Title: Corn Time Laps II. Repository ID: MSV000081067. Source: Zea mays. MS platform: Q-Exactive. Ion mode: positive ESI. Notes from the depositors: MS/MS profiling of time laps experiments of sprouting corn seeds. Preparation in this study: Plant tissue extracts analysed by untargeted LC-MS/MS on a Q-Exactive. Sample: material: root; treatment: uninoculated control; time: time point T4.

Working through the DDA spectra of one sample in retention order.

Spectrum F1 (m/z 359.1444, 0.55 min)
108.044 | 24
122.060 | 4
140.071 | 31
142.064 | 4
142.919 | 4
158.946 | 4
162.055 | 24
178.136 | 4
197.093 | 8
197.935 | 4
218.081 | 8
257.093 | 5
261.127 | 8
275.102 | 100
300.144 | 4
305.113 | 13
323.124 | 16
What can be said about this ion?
Ion C15H23N2O8+, likely [M+H]+ of C15H22N2O8; structure open. (p = 0.95).
Peak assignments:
- 108.044 C6H6NO+
- 140.071 C7H10NO2+
- 162.055 C9H8NO2+
- 197.093 C9H13N2O3+
- 218.081 C12H12NO3+
- 257.093 C14H13N2O3+
- 275.102 C14H15N2O4+
- 305.113 C15H17N2O5+
- 323.124 C15H19N2O6+

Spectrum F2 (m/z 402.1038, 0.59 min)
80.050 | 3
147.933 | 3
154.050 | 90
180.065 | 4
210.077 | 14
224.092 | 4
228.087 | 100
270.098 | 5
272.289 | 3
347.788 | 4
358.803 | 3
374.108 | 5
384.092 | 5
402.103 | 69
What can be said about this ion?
The ion is best explained as C16H20NO11+.
Peak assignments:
- 154.050 C7H8NO3+
- 210.077 C10H12NO4+
- 228.087 C10H14NO5+
- 270.098 C12H16NO6+
- 374.108 C15H20NO10+
- 384.092 C16H18NO10+
- 402.103 C16H20NO11+ (precursor)

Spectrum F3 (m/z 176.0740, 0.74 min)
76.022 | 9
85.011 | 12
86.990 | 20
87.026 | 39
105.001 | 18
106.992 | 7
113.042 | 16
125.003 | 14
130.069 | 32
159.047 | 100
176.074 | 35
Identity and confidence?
Ion C7H14NO2S+, likely [M+H]+ of C7H13NO2S; structure open. Class: Carboxylic acids and derivatives. (p = 0.98).
Peak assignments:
- 76.022 C2H6NS+
- 85.011 C4H5S+
- 86.990 C3H3OS+
- 87.026 C4H7S+
- 105.001 C3H5O2S+
- 113.042 C6H9S+
- 130.069 C6H12NS+
- 159.047 C7H11O2S+
- 176.074 C7H14NO2S+ (precursor)
Possible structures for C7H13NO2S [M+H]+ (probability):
- 2-propyl-1,3-thiazolidine-4-carboxylic acid, CCCC1NC(C(=O)O)CS1: 0.23
- 2-propan-2-yl-1,3-thiazolidine-4-carboxylic acid, CC(C)C1NC(C(=O)O)CS1: 0.07
- 5,6-dimethylthiomorpholine-3-carboxylic acid, CC1NC(C(=O)O)CSC1C: 0.05
- something else: 0.65

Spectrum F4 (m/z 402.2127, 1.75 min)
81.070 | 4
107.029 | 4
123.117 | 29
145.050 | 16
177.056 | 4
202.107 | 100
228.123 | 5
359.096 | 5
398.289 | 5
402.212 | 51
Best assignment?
Ion C19H32NO8+, likely [M+H]+ of C19H31NO8; structure open. Class: Carboxylic acids and derivatives. (p = 0.96).
Peak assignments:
- 81.070 C6H9+
- 123.117 C9H15+
- 145.050 C6H9O4+
- 177.056 C10H9O3+
- 202.107 C9H16NO4+
- 228.123 C11H18NO4+
- 402.212 C19H32NO8+ (precursor)
Possible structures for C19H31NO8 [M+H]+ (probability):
- CC1(C)CC(OC(=O)CCC(=O)O)CC(C)(C)N1CCOC(=O)CCC(=O)O (in silico): 0.22
- something else: 0.78

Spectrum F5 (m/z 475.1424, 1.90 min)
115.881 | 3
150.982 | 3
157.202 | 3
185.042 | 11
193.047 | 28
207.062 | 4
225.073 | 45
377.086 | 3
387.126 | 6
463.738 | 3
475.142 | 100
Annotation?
Ion C18H28NaO13+, likely [M+Na]+ of C18H28O13; structure open. (p = 0.93).
Peak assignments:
- 185.042 C6H10NaO5+
- 193.047 C8H10NaO4+
- 207.062 C9H12NaO4+
- 225.073 C9H14NaO5+
- 387.126 C15H24NaO10+
- 475.142 C18H28NaO13+ (precursor)

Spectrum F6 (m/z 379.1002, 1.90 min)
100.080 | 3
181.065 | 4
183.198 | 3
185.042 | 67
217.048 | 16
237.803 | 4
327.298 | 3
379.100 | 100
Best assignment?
Ion C16H20NaO9+, likely [M+Na]+ of C16H20O9; structure open. (p = 0.93).
Peak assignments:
- 181.065 C13H9O+
- 185.042 C6H10NaO5+
- 217.048 C10H10NaO4+
- 379.100 C16H20NaO9+ (precursor)
Possible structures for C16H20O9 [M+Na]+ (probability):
- COc1cc(C=CC(=O)O)ccc1OC1OC(CO)C(O)C(O)C1O: 0.30
- COc1ccc(C=CC(=O)O)cc1OC1OC(CO)C(O)C(O)C1O: 0.12
- Gentiopicroside, C=CC1C2=CCOC(=O)C2=COC1OC1OC(CO)C(O)C(O)C1O: 0.08
- COc1ccc(C=CC(=O)O)c(OC2OC(CO)C(O)C(O)C2O)c1: 0.05
- something else: 0.45

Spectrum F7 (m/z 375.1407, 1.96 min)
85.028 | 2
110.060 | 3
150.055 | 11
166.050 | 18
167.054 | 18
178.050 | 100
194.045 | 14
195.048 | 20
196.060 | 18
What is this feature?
Ion C15H23N2O9+, likely [M+NH4]+ of C15H19NO9; structure open. (p = 0.96).
Peak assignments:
- 150.055 C8H8NO2+
- 166.050 C8H8NO3+
- 178.050 C9H8NO3+
- 194.045 C9H8NO4+
- 196.060 C9H10NO4+
Possible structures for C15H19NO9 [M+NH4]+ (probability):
- HMBOA + O-Hex, COc1ccc2c(c1)OC(OC1OC(CO)C(O)C(O)C1O)C(=O)N2: 0.40
- COc1ccc2c(c1)OC(C1OC(CO)C(O)C(O)C1O)C(=O)N2O: 0.03
- something else: 0.57

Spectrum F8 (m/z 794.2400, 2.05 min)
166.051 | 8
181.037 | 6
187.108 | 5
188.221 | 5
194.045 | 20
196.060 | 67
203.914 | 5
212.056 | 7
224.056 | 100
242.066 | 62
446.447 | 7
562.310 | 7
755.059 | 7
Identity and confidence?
Unassigned.

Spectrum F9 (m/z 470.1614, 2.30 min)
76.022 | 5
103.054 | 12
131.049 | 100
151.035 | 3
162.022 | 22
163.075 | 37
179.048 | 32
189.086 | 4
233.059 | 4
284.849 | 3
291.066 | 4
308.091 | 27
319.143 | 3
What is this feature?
Ion C20H28N3O8S+, likely [M+H]+ of C20H27N3O8S; structure open. Class: Carboxylic acids and derivatives. (p = 0.99).
Peak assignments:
- 76.022 C2H6NS+
- 103.054 C8H7+
- 131.049 C9H7O+
- 162.022 C5H8NO3S+
- 163.075 C10H11O2+
- 179.048 C5H11N2O3S+
Possible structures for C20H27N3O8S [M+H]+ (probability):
- COc1cc(C=CCSCC(NC(=O)CCC(N)C(=O)O)C(=O)NCC(=O)O)ccc1O: 0.23
- COc1cc(C=CCNC(CCC(=O)NC(CS)C(=O)NCC(=O)O)C(=O)O)ccc1O (in silico): 0.05
- something else: 0.72

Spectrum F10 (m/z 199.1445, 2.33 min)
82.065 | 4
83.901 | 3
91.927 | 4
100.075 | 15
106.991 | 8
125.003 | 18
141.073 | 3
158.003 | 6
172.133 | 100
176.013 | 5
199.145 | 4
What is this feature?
The ion is C10H19N2O2+. (p = 0.96).
Peak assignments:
- 100.075 C5H10NO+
- 172.133 C9H18NO2+
- 199.145 C10H19N2O2+ (precursor)

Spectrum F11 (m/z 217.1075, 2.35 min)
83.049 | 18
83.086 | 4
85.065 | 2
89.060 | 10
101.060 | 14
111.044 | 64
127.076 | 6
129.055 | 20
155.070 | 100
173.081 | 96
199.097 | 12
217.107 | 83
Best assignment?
The ion is C10H17O5+. (p = 0.99).
Peak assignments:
- 83.049 C5H7O+
- 89.060 C4H9O2+
- 101.060 C5H9O2+
- 111.044 C6H7O2+
- 127.076 C7H11O2+
- 129.055 C6H9O3+
- 155.070 C8H11O3+
- 173.081 C8H13O4+
- 199.097 C10H15O4+
- 217.107 C10H17O5+ (precursor)

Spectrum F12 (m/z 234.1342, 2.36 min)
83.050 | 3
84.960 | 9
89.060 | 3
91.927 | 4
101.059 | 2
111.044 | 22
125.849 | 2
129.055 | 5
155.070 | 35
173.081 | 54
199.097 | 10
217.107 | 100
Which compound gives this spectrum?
The ion is C10H20NO5+. (p = 1.00).
Peak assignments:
- 111.044 C6H7O2+
- 129.055 C6H9O3+
- 155.070 C8H11O3+
- 173.081 C8H13O4+
- 199.097 C10H15O4+
- 217.107 C10H17O5+

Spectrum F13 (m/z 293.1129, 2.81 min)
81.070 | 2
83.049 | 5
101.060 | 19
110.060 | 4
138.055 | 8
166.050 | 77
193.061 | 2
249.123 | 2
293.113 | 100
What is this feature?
Level 4: C14H16N2O5 | [M+H]+.
Peak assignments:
- 83.049 C5H7O+
- 101.060 C5H9O2+
- 110.060 C6H8NO+
- 138.055 C7H8NO2+
- 166.050 C8H8NO3+
- 293.113 C14H17N2O5+ (precursor)

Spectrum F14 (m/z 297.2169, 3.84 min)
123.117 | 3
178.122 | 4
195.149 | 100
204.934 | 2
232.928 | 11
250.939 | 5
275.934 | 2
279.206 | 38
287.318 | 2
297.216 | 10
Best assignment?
Ion C16H29N2O3+, likely [M+H]+ of C16H28N2O3; structure open. (p = 0.76).
Peak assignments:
- 178.122 C11H16NO+
- 195.149 C11H19N2O+
- 279.206 C16H27N2O2+
- 297.216 C16H29N2O3+ (precursor)

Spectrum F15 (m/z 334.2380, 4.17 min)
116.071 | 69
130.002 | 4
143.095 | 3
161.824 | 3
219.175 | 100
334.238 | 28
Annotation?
The ion is C20H32NO3+. (p = 0.98).
Peak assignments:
- 116.071 C5H10NO2+
- 219.175 C15H23O+
- 334.238 C20H32NO3+ (precursor)
Possible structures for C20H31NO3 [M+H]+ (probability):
- CC(C)(C)c1cc(CN2CCCC2C(=O)O)c(O)c(C(C)(C)C)c1: 0.13
- C=CC(=O)NCCOCc1cc(C(C)(C)C)c(O)c(C(C)(C)C)c1: 0.03
- something else: 0.84

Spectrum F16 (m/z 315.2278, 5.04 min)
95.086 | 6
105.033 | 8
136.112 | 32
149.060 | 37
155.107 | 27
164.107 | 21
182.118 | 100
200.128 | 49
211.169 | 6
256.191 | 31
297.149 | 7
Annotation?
The ion is C16H31N2O4+. (p = 1.00).
Peak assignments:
- 95.086 C7H11+
- 105.033 C7H5O+
- 136.112 C9H14N+
- 149.060 C9H9O2+
- 155.107 C9H15O2+
- 164.107 C10H14NO+
- 182.118 C10H16NO2+
- 200.128 C10H18NO3+
- 211.169 C13H23O2+
- 256.191 C14H26NO3+

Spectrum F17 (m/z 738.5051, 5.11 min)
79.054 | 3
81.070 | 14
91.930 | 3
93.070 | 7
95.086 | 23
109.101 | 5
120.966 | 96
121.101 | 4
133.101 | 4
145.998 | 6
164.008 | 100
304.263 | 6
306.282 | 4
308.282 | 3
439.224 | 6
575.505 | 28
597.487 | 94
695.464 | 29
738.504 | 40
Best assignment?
Ion C39H74NNaO8P+, likely [M+Na]+ of C39H74NO8P; structure open. Class: Glycerophospholipids. (p = 0.92).
Peak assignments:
- 81.070 C6H9+
- 93.070 C7H9+
- 95.086 C7H11+
- 109.101 C8H13+
- 121.101 C9H13+
- 145.998 C2H6NNaO3P+
- 164.008 C2H8NNaO4P+
- 304.263 C20H34NO+
- 439.224 C21H37NaO6P+
- 575.505 C37H67O4+
- 695.464 C37H69NaO8P+
- 738.504 C39H74NNaO8P+ (precursor)

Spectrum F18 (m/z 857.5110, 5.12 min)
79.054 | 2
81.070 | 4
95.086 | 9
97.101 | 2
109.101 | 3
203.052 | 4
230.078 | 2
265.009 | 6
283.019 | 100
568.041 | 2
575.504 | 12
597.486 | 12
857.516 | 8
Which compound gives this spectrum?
Ion C43H79NaO13P+, likely [M+Na]+ of C43H79O13P; structure open. Class: Glycerophospholipids. (p = 0.96).
Peak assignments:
- 95.086 C7H11+
- 265.009 C6H11NaO8P+
- 283.019 C6H13NaO9P+
- 857.516 C43H79NaO13P+ (precursor)

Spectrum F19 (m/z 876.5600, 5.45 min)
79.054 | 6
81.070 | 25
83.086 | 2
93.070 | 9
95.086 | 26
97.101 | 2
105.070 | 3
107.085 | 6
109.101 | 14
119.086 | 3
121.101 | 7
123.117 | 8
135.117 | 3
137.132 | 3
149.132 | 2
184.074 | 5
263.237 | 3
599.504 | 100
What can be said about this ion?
Fragments are those of a phosphatidylinositol. Mass fits PI 36:4, C45H79O13P, as [M+NH4]+.
Peak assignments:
- 79.054 C6H7+
- 81.070 C6H9+
- 93.070 C7H9+
- 95.086 C7H11+
- 107.085 C8H11+
- 109.101 C8H13+
- 121.101 C9H13+
- 123.117 C9H15+
- 599.504 C39H67O4+

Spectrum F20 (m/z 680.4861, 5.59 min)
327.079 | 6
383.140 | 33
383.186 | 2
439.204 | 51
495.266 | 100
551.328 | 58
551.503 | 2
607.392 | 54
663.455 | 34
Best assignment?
No annotation.

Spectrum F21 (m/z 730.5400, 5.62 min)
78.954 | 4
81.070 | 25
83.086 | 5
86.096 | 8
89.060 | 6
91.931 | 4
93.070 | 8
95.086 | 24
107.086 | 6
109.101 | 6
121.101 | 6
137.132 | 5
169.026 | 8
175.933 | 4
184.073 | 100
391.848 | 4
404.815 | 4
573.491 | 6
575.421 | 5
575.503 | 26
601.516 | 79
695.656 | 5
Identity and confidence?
PC 32:2, C40H76NO8P, [M+H]+; phosphatidylcholine by its class-specific fragments. Sum composition; the individual chains are not resolved.
Peak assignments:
- 81.070 C6H9+
- 83.086 C6H11+
- 86.096 C5H12N+
- 93.070 C7H9+
- 95.086 C7H11+
- 107.086 C8H11+
- 109.101 C8H13+
- 121.101 C9H13+
- 137.132 C10H17+
- 169.026 C4H10O5P+
- 184.073 C5H15NO4P+
- 575.503 C37H67O4+

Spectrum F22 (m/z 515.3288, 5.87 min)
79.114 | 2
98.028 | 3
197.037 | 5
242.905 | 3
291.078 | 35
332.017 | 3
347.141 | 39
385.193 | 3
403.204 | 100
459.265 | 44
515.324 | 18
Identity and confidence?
Best ion formula, uncertain: C31H48O4P+. (p = 0.85).
Peak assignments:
- 197.037 C9H10O3P+
- 291.078 C15H16O4P+
- 347.141 C19H24O4P+
- 403.204 C23H32O4P+
- 459.265 C27H40O4P+
- 515.324 C31H48O4P+ (precursor)

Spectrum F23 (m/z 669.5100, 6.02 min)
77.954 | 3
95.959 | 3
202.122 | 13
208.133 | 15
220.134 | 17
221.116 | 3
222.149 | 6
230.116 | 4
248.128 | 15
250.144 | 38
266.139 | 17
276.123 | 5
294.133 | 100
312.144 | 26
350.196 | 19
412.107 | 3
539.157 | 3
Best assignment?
No confident match or formula.

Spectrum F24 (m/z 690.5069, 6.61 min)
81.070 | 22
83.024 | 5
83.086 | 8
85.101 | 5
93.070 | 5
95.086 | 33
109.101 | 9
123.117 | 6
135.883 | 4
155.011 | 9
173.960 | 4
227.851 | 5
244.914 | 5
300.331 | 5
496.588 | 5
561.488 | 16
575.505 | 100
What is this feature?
The ion is C37H73NO8P+. Class: Glycerophospholipids. (p = 1.00).
Peak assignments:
- 81.070 C6H9+
- 83.086 C6H11+
- 85.101 C6H13+
- 93.070 C7H9+
- 95.086 C7H11+
- 109.101 C8H13+
- 123.117 C9H15+
- 155.011 C3H8O5P+
- 561.488 C36H65O4+
